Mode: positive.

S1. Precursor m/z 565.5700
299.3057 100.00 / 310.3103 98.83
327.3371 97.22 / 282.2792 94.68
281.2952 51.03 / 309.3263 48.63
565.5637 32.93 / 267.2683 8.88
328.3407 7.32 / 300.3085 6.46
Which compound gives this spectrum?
C36H73N2O2+; most likely C36H72N2O2 as [M+H]+. No structure assigned. Class: Fatty Acyls. RT 3603 s.
Fragment ions: 565.5637 C36H73N2O2+ precursor; 327.3371 C20H43N2O+; 310.3103 C20H40NO+; 309.3263 C20H41N2+; 299.3057 C18H39N2O+; 282.2792 C18H36NO+; 281.2952 C18H37N2+; 267.2683 C18H35O+
Candidates for C36H72N2O2 [M+H]+, with the chance of each: N-[2-(hexadecanoylamino)ethyl]octadecanamide, CCCCCCCCCCCCCCCCCC(=O)NCCNC(=O)CCCCCCCCCCCCCCC (53%); not listed (47%)

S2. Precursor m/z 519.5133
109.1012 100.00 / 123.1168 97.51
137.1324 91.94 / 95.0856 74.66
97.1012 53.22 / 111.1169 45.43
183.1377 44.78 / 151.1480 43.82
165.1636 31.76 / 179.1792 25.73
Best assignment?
C35H67O2+; most likely C35H66O2 as [M+H]+. No structure assigned. RT 3606 s.
Fragment ions: 183.1377 C11H19O2+; 179.1792 C13H23+; 165.1636 C12H21+; 151.1480 C11H19+; 137.1324 C10H17+; 123.1168 C9H15+; 111.1169 C8H15+; 109.1012 C8H13+; 97.1012 C7H13+; 95.0856 C7H11+
Candidates for C35H66O2 [M+H]+, with the chance of each: CCCCCCCCCCCCCCCCCCCCCCCCCCCCCCC1=CC(C)OC1=O (in silico) (12%); not listed (88%)

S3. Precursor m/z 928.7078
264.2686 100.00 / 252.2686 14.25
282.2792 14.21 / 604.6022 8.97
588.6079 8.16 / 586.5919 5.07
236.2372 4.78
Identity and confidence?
C52H98NO12+; most likely C52H99NO13 as [M+H-H2O]+. No structure assigned. Class: Sphingolipids. RT 3609 s.
Fragment ions: 604.6022 C40H78NO2+; 588.6079 C40H78NO+; 586.5919 C40H76NO+; 282.2792 C18H36NO+; 264.2686 C18H34N+; 252.2686 C17H34N+; 236.2372 C16H30N+

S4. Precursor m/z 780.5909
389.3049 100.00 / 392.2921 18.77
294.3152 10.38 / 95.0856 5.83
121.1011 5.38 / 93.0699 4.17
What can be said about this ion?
Ion formula C45H83NO7P+; adduct and structure open. Class: Glycerophospholipids. RT 3627 s.
Fragment ions: 389.3049 C25H41O3+; 294.3152 C20H40N+; 121.1011 C9H13+; 95.0856 C7H11+; 93.0699 C7H9+

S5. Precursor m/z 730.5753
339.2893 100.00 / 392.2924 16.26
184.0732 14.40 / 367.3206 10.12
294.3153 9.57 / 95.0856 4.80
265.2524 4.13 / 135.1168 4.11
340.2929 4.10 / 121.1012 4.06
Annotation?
Ion formula C41H81NO7P+; adduct and structure open. Class: Glycerophospholipids. RT 3628 s.
Fragment ions: 367.3206 C23H43O3+; 339.2893 C21H39O3+; 294.3153 C20H40N+; 265.2524 C18H33O+; 184.0732 C5H15NO4P+; 135.1168 C10H15+; 121.1012 C9H13+; 95.0856 C7H11+

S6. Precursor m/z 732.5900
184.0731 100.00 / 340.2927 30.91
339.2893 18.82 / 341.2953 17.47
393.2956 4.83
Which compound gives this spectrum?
[M+H]+ of PC O-33:1, C41H82NO7P (rule-based lipid annotation). RT 3644 s.
Fragment ions: 339.2893 C21H39O3+; 184.0731 C5H15NO4P+

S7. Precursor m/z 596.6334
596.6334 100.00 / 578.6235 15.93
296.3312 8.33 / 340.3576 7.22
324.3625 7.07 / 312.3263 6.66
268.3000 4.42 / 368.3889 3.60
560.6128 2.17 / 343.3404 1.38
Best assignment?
C39H82NO2+; most likely C39H81NO2 as [M+H]+. No structure assigned. RT 3645 s.
Fragment ions: 596.6334 C39H82NO2+ precursor; 578.6235 C39H80NO+ (loss of H2O); 560.6128 C39H78N+ (loss of 2 H2O); 368.3889 C24H50NO+; 340.3576 C22H46NO+; 324.3625 C22H46N+; 312.3263 C20H42NO+; 296.3312 C20H42N+; 268.3000 C18H38N+

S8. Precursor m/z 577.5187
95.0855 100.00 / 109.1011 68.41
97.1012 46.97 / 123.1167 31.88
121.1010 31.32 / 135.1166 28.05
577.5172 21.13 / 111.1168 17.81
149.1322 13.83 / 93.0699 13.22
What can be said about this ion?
Ion formula C37H69O4+; adduct and structure open. RT 3656 s.
Fragment ions: 577.5172 C37H69O4+ precursor; 149.1322 C11H17+; 135.1166 C10H15+; 123.1167 C9H15+; 121.1010 C9H13+; 111.1168 C8H15+; 109.1011 C8H13+; 97.1012 C7H13+; 95.0855 C7H11+; 93.0699 C7H9+

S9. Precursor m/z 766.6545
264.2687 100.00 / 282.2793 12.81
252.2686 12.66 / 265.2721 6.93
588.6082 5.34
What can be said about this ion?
C46H88NO7+; most likely C46H89NO8 as [M+H-H2O]+. No structure assigned. Class: Sphingolipids. RT 3667 s.
Fragment ions: 588.6082 C40H78NO+; 282.2793 C18H36NO+; 264.2687 C18H34N+; 252.2686 C17H34N+

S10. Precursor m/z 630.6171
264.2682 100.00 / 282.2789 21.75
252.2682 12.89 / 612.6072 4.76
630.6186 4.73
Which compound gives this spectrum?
ceramide; Cer 18:1;O2/24:1; C42H81NO3; [M+H-H2O]+. RT 3670 s.
Fragment ions: 630.6186 C42H80NO2+ precursor; 612.6072 C42H78NO+ (loss of H2O); 282.2789 C18H36NO+; 264.2682 C18H34N+; 252.2682 C17H34N+

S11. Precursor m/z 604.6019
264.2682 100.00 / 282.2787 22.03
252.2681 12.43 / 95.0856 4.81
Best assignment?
Level 3: Cer 18:1;O2/22:0 | C40H79NO3 | [M+H-H2O]+. RT 3673 s.
Fragment ions: 282.2787 C18H36NO+; 264.2682 C18H34N+; 252.2681 C17H34N+; 95.0856 C7H11+

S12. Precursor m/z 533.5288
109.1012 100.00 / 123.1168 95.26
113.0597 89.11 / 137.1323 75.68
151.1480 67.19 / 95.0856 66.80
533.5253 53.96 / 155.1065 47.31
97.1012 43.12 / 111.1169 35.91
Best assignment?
C36H69O2+; most likely C36H68O2 as [M+H]+. No structure assigned. RT 3677 s.
Fragment ions: 533.5253 C36H69O2+ precursor; 155.1065 C9H15O2+; 151.1480 C11H19+; 137.1323 C10H17+; 123.1168 C9H15+; 113.0597 C6H9O2+; 111.1169 C8H15+; 109.1012 C8H13+; 97.1012 C7H13+; 95.0856 C7H11+

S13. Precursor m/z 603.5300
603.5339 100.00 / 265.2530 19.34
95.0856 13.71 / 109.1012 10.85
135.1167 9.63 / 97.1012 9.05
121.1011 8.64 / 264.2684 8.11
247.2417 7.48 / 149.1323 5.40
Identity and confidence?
C39H71O4+; most likely C39H72O5 as [M+H-H2O]+. No structure assigned. Class: Glycerolipids. RT 3681 s.
Fragment ions: 603.5339 C39H71O4+ precursor; 265.2530 C18H33O+; 247.2417 C18H31+; 149.1323 C11H17+; 135.1167 C10H15+; 121.1011 C9H13+; 109.1012 C8H13+; 97.1012 C7H13+; 95.0856 C7H11+

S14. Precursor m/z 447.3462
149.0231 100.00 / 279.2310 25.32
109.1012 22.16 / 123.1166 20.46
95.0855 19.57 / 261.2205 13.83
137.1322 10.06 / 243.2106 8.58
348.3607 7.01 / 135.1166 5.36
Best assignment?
C28H47O4+; most likely C28H46O4 as [M+H]+. No structure assigned. RT 3683 s.
Fragment ions: 279.2310 C18H31O2+; 261.2205 C18H29O+; 243.2106 C18H27+; 149.0231 C8H5O3+; 137.1322 C10H17+; 135.1166 C10H15+; 123.1166 C9H15+; 109.1012 C8H13+; 95.0855 C7H11+
Candidates for C28H46O4 [M+H]+, with the chance of each: Didecyl phthalate, CCCCCCCCCCOC(=O)c1ccccc1C(=O)OCCCCCCCCCC (17%); CC(CCC(=O)OC(C)(C)C)C1CCC2C3C(O)CC4CC(=O)CCC4(C)C3CCC12C (7%); CC(CCC(=O)OCC=CCO)C1CCC2C3CCC4CC(O)CCC4(C)C3CCC12C (6%); CCOC(=O)CCC(C)C1CCC2C3CCC4CC(OC(C)=O)CCC4(C)C3CCC12C (3%); not listed (67%)

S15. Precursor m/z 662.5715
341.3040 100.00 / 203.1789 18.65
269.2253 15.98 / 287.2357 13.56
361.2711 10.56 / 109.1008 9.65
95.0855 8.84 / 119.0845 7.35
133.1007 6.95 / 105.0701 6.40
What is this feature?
Level 3: DG 18:0_20:4 | C41H72O5 | [M+NH4]+. RT 3684 s.
Fragment ions: 361.2711 C23H37O3+; 341.3040 C21H41O3+; 287.2357 C20H31O+; 269.2253 C20H29+; 203.1789 C15H23+; 133.1007 C10H13+; 119.0845 C9H11+; 109.1008 C8H13+; 105.0701 C8H9+; 95.0855 C7H11+

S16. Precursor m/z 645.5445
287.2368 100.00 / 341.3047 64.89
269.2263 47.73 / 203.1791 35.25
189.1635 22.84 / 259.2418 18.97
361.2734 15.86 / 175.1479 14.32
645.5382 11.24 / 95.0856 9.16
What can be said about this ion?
C41H73O5+; most likely C41H72O5 as [M+H]+. No structure assigned. Class: Glycerolipids. RT 3690 s.
Fragment ions: 645.5382 C41H73O5+ precursor; 361.2734 C23H37O3+; 341.3047 C21H41O3+; 287.2368 C20H31O+; 269.2263 C20H29+; 259.2418 C19H31+; 203.1791 C15H23+; 189.1635 C14H21+; 175.1479 C13H19+; 95.0856 C7H11+

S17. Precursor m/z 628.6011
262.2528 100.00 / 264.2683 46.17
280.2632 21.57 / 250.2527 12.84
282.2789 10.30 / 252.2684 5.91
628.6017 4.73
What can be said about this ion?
ceramide; Cer 42:3;O2; C42H79NO3; [M+H-H2O]+. RT 3711 s.
Fragment ions: 628.6017 C42H78NO2+ precursor; 282.2789 C18H36NO+; 280.2632 C18H34NO+; 264.2683 C18H34N+; 262.2528 C18H32N+; 252.2684 C17H34N+; 250.2527 C17H32N+

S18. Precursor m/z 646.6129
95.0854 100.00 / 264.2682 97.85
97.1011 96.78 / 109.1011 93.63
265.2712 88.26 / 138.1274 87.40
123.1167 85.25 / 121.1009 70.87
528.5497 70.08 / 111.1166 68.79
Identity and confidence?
[M+H]+ of Cer 42:3;O2, C42H79NO3 (rule-based lipid annotation). Only the total of carbons and double bonds is known. RT 3715 s.
Fragment ions: 528.5497 C37H70N+; 264.2682 C18H34N+; 138.1274 C9H16N+; 123.1167 C9H15+; 121.1009 C9H13+; 111.1166 C8H15+; 109.1011 C8H13+; 97.1011 C7H13+; 95.0854 C7H11+

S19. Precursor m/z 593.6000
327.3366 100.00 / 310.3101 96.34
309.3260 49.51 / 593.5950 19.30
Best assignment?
C38H77N2O2+; most likely C38H76N2O2 as [M+H]+. No structure assigned. Class: Fatty Acyls. RT 3746 s.
Fragment ions: 593.5950 C38H77N2O2+ precursor; 327.3366 C20H43N2O+; 310.3101 C20H40NO+; 309.3260 C20H41N2+
Candidates for C38H76N2O2 [M+H]+, with the chance of each: CCCCCCCCCCCCCCCCCC(=O)NCCNC(=O)CCCCCCCCCCCCCCCCC (55%); not listed (45%)

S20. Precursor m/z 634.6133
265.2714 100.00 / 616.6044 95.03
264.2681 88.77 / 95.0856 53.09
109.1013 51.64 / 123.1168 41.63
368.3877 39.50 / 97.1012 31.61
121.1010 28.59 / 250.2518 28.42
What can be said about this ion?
Level 3: Cer 41:2;O2 | C41H79NO3 | [M+H]+. Only the total of carbons and double bonds is known. RT 3756 s.
Fragment ions: 616.6044 C41H78NO2+ (loss of H2O); 368.3877 C24H50NO+; 264.2681 C18H34N+; 250.2518 C17H32N+; 123.1168 C9H15+; 121.1010 C9H13+; 109.1013 C8H13+; 97.1012 C7H13+; 95.0856 C7H11+

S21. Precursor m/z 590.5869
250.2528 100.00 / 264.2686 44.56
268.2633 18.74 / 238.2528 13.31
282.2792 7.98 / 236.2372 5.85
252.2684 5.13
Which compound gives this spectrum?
Lipid: Cer 39:1;O2 (C39H77NO3, [M+H-H2O]+). RT 3758 s.
Fragment ions: 282.2792 C18H36NO+; 268.2633 C17H34NO+; 264.2686 C18H34N+; 252.2684 C17H34N+; 250.2528 C17H32N+; 238.2528 C16H32N+; 236.2372 C16H30N+

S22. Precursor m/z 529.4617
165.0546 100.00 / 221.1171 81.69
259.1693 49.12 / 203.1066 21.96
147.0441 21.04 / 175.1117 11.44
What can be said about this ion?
C35H61O3+; most likely C35H60O3 as [M+H]+. No structure assigned. Class: Fatty Acyls. RT 3764 s.
Fragment ions: 259.1693 C17H23O2+; 221.1171 C13H17O3+; 203.1066 C13H15O2+; 175.1117 C12H15O+; 165.0546 C9H9O3+; 147.0441 C9H7O2+
Candidates for C35H60O3 [M+H]+, with the chance of each: CCCCCCCCCCCCCCCCCCOC(=O)C=Cc1cc(C(C)(C)C)c(O)c(C(C)(C)C)c1 (53%); not listed (47%)

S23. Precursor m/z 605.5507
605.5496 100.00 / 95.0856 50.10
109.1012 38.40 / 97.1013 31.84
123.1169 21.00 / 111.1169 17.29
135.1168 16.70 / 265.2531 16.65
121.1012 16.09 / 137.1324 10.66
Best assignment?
Ion formula C39H73O4+; adduct and structure open. RT 3793 s.
Fragment ions: 605.5496 C39H73O4+ precursor; 265.2531 C18H33O+; 137.1324 C10H17+; 135.1168 C10H15+; 123.1169 C9H15+; 121.1012 C9H13+; 111.1169 C8H15+; 109.1012 C8H13+; 97.1013 C7H13+; 95.0856 C7H11+

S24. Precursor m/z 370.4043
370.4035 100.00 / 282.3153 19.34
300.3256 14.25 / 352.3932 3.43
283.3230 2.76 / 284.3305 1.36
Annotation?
C24H52NO+; most likely C24H51NO as [M+H]+. No structure assigned. RT 3801 s.
Fragment ions: 370.4035 C24H52NO+ precursor; 352.3932 C24H50N+ (loss of H2O); 300.3256 C19H42NO+ (loss of C5H10); 284.3305 C19H42N+ (loss of C5H10O); 282.3153 C19H40N+ (loss of C5H12O)

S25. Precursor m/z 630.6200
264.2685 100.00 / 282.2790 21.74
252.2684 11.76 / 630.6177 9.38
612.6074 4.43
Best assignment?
Ion formula C42H80NO2+; adduct and structure open. Class: Sphingolipids. RT 3805 s.
Fragment ions: 630.6177 C42H80NO2+ precursor; 612.6074 C42H78NO+ (loss of H2O); 282.2790 C18H36NO+; 264.2685 C18H34N+; 252.2684 C17H34N+

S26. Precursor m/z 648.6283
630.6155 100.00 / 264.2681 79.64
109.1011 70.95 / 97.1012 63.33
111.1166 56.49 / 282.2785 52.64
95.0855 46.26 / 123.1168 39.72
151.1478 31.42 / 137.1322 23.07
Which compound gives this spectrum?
ceramide; Cer 18:1;O2/24:1; C42H81NO3; [M+H]+. RT 3806 s.
Fragment ions: 630.6155 C42H80NO2+ (loss of H2O); 282.2785 C18H36NO+; 264.2681 C18H34N+; 151.1478 C11H19+; 137.1322 C10H17+; 123.1168 C9H15+; 111.1166 C8H15+; 109.1011 C8H13+; 97.1012 C7H13+; 95.0855 C7H11+

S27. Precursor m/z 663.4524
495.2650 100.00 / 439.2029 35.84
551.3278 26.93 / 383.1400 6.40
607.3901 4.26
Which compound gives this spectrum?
[M+H]+ of Tris(2,4-di-tert-butylphenyl)phosphate (C42H63O4P); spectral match. CC(C)(C)c1ccc(OP(=O)(Oc2ccc(C(C)(C)C)cc2C(C)(C)C)Oc2ccc(C(C)(C)C)cc2C(C)(C)C)c(C(C)(C)C)c1 Regioisomers cannot be ruled out by MS2. Belongs to Organic acids and derivatives > Organic phosphoric acids and derivatives. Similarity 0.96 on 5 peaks. RT 3811 s.
Fragment ions: 607.3901 C38H56O4P+ (loss of C4H8); 551.3278 C34H48O4P+; 495.2650 C30H40O4P+; 439.2029 C26H32O4P+; 383.1400 C22H24O4P+

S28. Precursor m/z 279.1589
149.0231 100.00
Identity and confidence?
C16H23O4+; most likely C16H22O4 as [M+H]+. No structure assigned. Class: Benzene and substituted derivatives. RT 3823 s.
Fragment ions: 149.0231 C8H5O3+
Candidates for C16H22O4 [M+H]+, with the chance of each: Diisobutyl phthalate, CC(C)COC(=O)c1ccccc1C(=O)OCC(C)C (30%); Dibutyl phthalate, CCCCOC(=O)c1ccccc1C(=O)OCCCC (4%); Octyl hydrogen phthalate, CCCCCCCCOC(=O)c1ccccc1C(=O)O (4%); not listed (62%)

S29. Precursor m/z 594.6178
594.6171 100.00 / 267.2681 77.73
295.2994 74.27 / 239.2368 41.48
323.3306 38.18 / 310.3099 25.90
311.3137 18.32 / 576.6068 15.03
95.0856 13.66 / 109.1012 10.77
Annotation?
Ion C39H80NO2+; neutral C39H79NO2, RDBE 1; structure open. RT 3828 s.
Fragment ions: 594.6171 C39H80NO2+ precursor; 576.6068 C39H78NO+ (loss of H2O); 323.3306 C22H43O+; 310.3099 C20H40NO+; 295.2994 C20H39O+; 267.2681 C18H35O+; 239.2368 C16H31O+; 109.1012 C8H13+; 95.0856 C7H11+

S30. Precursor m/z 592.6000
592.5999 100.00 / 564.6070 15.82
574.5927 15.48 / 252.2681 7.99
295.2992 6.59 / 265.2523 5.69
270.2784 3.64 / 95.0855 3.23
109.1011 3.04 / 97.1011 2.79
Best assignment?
Ion formula C39H78NO2+; adduct and structure open. RT 3829 s.
Fragment ions: 592.5999 C39H78NO2+ precursor; 574.5927 C39H76NO+ (loss of H2O); 564.6070 C38H78NO+ (loss of CO); 295.2992 C20H39O+; 270.2784 C17H36NO+; 265.2523 C18H33O+; 252.2681 C17H34N+; 109.1011 C8H13+; 97.1011 C7H13+; 95.0855 C7H11+

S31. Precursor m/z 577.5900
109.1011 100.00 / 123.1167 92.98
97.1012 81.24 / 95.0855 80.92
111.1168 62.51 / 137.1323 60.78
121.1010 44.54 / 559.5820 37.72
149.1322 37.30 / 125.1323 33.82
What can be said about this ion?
C39H77O2+; most likely C39H76O2 as [M+H]+. No structure assigned. RT 3857 s.
Fragment ions: 559.5820 C39H75O+ (loss of H2O); 149.1322 C11H17+; 137.1323 C10H17+; 125.1323 C9H17+; 123.1167 C9H15+; 121.1010 C9H13+; 111.1168 C8H15+; 109.1011 C8H13+; 97.1012 C7H13+; 95.0855 C7H11+

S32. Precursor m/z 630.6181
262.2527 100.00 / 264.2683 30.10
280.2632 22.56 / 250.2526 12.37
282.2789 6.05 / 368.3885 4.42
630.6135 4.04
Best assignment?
Cer 42:2;O2, C42H81NO3, [M+H-H2O]+; ceramide by its class-specific fragments. RT 3867 s.
Fragment ions: 630.6135 C42H80NO2+ precursor; 368.3885 C24H50NO+; 282.2789 C18H36NO+; 280.2632 C18H34NO+; 264.2683 C18H34N+; 262.2527 C18H32N+; 250.2526 C17H32N+

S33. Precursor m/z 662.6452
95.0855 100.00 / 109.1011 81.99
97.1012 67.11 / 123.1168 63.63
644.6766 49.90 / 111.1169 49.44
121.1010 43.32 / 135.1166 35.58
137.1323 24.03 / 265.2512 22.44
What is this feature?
[M+H]+ of Cer 43:2;O2, C43H83NO3. RT 3871 s.
Fragment ions: 265.2512 C18H33O+; 137.1323 C10H17+; 135.1166 C10H15+; 123.1168 C9H15+; 121.1010 C9H13+; 111.1169 C8H15+; 109.1011 C8H13+; 97.1012 C7H13+; 95.0855 C7H11+

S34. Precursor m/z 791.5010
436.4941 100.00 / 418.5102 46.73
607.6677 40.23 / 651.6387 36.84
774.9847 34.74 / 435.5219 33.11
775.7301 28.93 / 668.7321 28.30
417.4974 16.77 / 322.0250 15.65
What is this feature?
Unassigned. RT 3904 s.

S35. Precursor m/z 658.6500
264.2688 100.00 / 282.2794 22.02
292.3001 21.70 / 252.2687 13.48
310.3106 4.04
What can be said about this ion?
Fragments are those of a ceramide. Mass fits Cer 18:1;O2/26:1, C44H85NO3, as [M+H-H2O]+. RT 3913 s.
Fragment ions: 310.3106 C20H40NO+; 292.3001 C20H38N+; 282.2794 C18H36NO+; 264.2688 C18H34N+; 252.2687 C17H34N+

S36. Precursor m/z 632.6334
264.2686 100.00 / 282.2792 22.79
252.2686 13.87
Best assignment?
Lipid: Cer 18:1;O2/24:0 (C42H83NO3, [M+H-H2O]+). RT 3917 s.
Fragment ions: 282.2792 C18H36NO+; 264.2686 C18H34N+; 252.2686 C17H34N+

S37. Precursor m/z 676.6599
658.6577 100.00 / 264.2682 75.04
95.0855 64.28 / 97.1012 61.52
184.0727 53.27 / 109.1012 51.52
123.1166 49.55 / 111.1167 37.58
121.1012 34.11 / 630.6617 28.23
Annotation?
Lipid: Cer 18:1;O2/26:1 (C44H85NO3, [M+H]+). Double-bond positions are not determined. RT 3922 s.
Fragment ions: 264.2682 C18H34N+; 123.1166 C9H15+; 121.1012 C9H13+; 111.1167 C8H15+; 109.1012 C8H13+; 97.1012 C7H13+; 95.0855 C7H11+

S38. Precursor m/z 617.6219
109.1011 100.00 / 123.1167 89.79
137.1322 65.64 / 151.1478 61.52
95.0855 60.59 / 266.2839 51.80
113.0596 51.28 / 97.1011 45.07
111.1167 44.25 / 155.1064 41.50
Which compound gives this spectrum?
The ion is best explained as C42H81O2+. RT 3952 s.
Fragment ions: 155.1064 C9H15O2+; 151.1478 C11H19+; 137.1322 C10H17+; 123.1167 C9H15+; 113.0596 C6H9O2+; 111.1167 C8H15+; 109.1011 C8H13+; 97.1011 C7H13+; 95.0855 C7H11+

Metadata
Species: Homo sapiens
Mass spectrometer: LTQ Orbitrap Velos
Preparation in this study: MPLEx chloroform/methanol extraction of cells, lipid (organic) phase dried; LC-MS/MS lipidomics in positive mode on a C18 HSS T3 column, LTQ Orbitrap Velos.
Sample: time: 48 h; material: primary lung fibroblasts; treatment: mock infection (control); method: lipidomics LC-MS/MS, HSST3 column, positive mode
Dataset: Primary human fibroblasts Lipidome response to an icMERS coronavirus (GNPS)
